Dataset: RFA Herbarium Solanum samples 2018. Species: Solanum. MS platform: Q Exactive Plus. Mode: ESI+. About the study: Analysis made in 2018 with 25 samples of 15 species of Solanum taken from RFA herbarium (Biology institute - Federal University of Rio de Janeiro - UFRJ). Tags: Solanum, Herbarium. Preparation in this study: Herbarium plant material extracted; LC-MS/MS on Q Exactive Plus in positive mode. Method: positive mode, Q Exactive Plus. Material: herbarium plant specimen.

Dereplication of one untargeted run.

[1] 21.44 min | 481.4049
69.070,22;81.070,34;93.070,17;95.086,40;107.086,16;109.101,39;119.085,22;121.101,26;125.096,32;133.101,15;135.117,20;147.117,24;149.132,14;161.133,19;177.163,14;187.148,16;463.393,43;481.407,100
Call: Ion formula C33H53O2+; adduct and structure open. Likely class: Prenol lipids.
Assigned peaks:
- 481.407: C33H53O2+ precursor
- 463.393: C33H51O+ loss of H2O
- 187.148: C14H19+
- 177.163: C13H21+
- 161.133: C12H17+
- 149.132: C11H17+
- 147.117: C11H15+
- 135.117: C10H15+
- 133.101: C10H13+
- 125.096: C8H13O+
- 121.101: C9H13+
- 119.085: C9H11+
- 109.101: C8H13+
- 107.086: C8H11+
- 95.086: C7H11+
- 93.070: C7H9+
- 81.070: C6H9+
- 69.070: C5H9+

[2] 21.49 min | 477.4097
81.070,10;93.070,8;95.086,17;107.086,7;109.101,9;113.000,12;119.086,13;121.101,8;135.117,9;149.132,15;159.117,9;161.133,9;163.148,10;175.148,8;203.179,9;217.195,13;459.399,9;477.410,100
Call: Level 4: C34H53O+.
Assigned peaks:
- 477.410: C34H53O+ precursor
- 459.399: C34H51+ loss of H2O
- 217.195: C16H25+
- 203.179: C15H23+
- 175.148: C13H19+
- 163.148: C12H19+
- 161.133: C12H17+
- 159.117: C12H15+
- 149.132: C11H17+
- 135.117: C10H15+
- 121.101: C9H13+
- 119.086: C9H11+
- 109.101: C8H13+
- 107.086: C8H11+
- 95.086: C7H11+
- 93.070: C7H9+
- 81.070: C6H9+

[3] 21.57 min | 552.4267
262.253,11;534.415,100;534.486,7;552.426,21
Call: C32H58NO6+ fits the precursor and fragments; [M+H]+ of C32H57NO6. Structure not assigned.
Assigned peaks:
- 552.426: C32H58NO6+ precursor
- 534.415: C32H56NO5+ loss of H2O
- 262.253: C18H32N+

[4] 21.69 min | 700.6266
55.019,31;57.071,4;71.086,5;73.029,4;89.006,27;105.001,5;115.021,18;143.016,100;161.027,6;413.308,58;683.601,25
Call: No annotation.

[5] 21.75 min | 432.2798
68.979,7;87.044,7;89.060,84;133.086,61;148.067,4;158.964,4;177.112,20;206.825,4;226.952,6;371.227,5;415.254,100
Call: [M+NH4]+ of C18H38O10: Nonaethylene glycol, OCCOCCOCCOCCOCCOCCOCCOCCOCCO, or an isomer much like it. Likely class: Organooxygen compounds.
Chance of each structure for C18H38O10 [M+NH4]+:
- 0.43 Nonaethylene glycol, OCCOCCOCCOCCOCCOCCOCCOCCOCCO
- 0.57 something else
Assigned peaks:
- 415.254: C18H39O10+ loss of NH3
- 371.227: C16H35O9+ loss of C2H7NO
- 177.112: C8H17O4+
- 133.086: C6H13O3+
- 89.060: C4H9O2+
- 87.044: C4H7O2+
